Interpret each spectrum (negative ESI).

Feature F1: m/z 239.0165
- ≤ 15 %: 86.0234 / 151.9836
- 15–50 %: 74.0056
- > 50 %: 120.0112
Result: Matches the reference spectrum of Cystine. Formula C6H12N2O4S2, ion [M-H]-, structure NC(CSSCC(N)C(=O)O)C(=O)O. Eluted at 84 s. Energy setting: 30.
Annotated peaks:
  m/z 151.9836 C3H6NO2S2-
  m/z 120.0112 C3H6NO2S-
  m/z 86.0234 C3H4NO2-
  m/z 74.0056 C2H4NS-

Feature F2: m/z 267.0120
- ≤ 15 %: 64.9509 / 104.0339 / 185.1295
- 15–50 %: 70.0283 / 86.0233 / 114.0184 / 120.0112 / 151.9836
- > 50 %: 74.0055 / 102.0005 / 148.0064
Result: The ion is C7H11N2O5S2-. Likely class: Carboxylic acids and derivatives. Confidence 1.00. Eluted at 84 s. Energy setting: 30.
Annotated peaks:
  m/z 151.9836 C3H6NO2S2-
  m/z 148.0064 C4H6NO3S-
  m/z 120.0112 C3H6NO2S-
  m/z 114.0184 C4H4NO3-
  m/z 104.0339 C3H6NO3-
  m/z 102.0005 C3H4NOS-
  m/z 86.0233 C3H4NO2-
  m/z 74.0055 C2H4NS-
  m/z 70.0283 C3H4NO-
  m/z 64.9509 HS2-

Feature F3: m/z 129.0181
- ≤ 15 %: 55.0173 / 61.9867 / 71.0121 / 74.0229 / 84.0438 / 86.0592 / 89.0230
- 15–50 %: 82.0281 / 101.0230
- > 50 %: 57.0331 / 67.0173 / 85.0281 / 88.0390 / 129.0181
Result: The ion is C5H5O4-. Confidence 1.00. Eluted at 85 s. Energy setting: 30.
Annotated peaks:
  m/z 129.0181 precursor
  m/z 101.0230 C4H5O3-
  m/z 85.0281 C4H5O2-
  m/z 71.0121 C3H3O2-
  m/z 67.0173 C4H3O-
  m/z 57.0331 C3H5O-
  m/z 55.0173 C3H3O-

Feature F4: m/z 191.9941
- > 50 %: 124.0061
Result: C2H7NO3S, seen as [M-H+HCOONa]-; assigned to Taurine, NCCS(=O)(=O)O. Likely class: Organic sulfonic acids and derivatives. This ion alone may not settle the call. Confidence 0.90. Eluted at 86 s. Energy setting: 30.
Annotated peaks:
  m/z 124.0061 C2H6NO3S- taurine

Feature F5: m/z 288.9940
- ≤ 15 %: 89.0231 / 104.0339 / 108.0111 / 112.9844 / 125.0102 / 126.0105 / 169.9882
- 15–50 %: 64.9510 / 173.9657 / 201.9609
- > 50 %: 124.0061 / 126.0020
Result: C7H10N2NaO5S2-; most likely C7H12N2O5S2 as [M+Na-2H]-. No structure assigned. Likely class: Carboxylic acids and derivatives. This ion alone may not settle the call. Confidence 0.92. Eluted at 86 s. Energy setting: 30.
Annotated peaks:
  m/z 126.0020 C5H4NOS-
  m/z 124.0061 C2H6NO3S-
  m/z 108.0111 C2H6NO2S-
  m/z 104.0339 C3H6NO3-
  m/z 89.0231 C3H5O3-
  m/z 64.9510 HS2-

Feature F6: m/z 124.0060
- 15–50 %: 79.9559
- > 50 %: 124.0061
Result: The ion is C2H6NO3S-. Possibly formed in the source. Confidence 0.94. Eluted at 86 s. Energy setting: 30.

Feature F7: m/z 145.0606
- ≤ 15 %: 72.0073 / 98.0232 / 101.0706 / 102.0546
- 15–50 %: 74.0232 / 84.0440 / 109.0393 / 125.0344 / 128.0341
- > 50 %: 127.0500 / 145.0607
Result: The ion is C5H9N2O3-. Confidence 0.92. Eluted at 87 s. Energy setting: 30.
Annotated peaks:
  m/z 145.0607 precursor
  m/z 128.0341 C5H6NO3-
  m/z 127.0500 C5H7N2O2-
  m/z 109.0393 C5H5N2O-
  m/z 102.0546 C4H8NO2-
  m/z 101.0706 C4H9N2O-
  m/z 98.0232 C4H4NO2-
  m/z 84.0440 C4H6NO-
  m/z 74.0232 C2H4NO2-
  m/z 72.0073 C2H2NO2-

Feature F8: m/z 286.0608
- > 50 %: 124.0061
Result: C8H16NO8S-; most likely C8H17NO8S as [M-H]-. No structure assigned. Confidence 0.99. Eluted at 87 s. Energy setting: 30.
Annotated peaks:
  m/z 124.0061 C2H6NO3S-

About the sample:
Organism or sample type: Mus musculus
Mass spectrometer: Thermo Q Exactive Orbitrap
Preparation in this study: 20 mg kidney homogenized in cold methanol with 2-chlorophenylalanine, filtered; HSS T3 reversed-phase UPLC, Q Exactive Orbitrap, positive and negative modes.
Sample: material: kidney; treatment: unilateral ischemia-reperfusion (UIR); time: day 21 after surgery; strain: C57BL/6; method: negative mode
Study: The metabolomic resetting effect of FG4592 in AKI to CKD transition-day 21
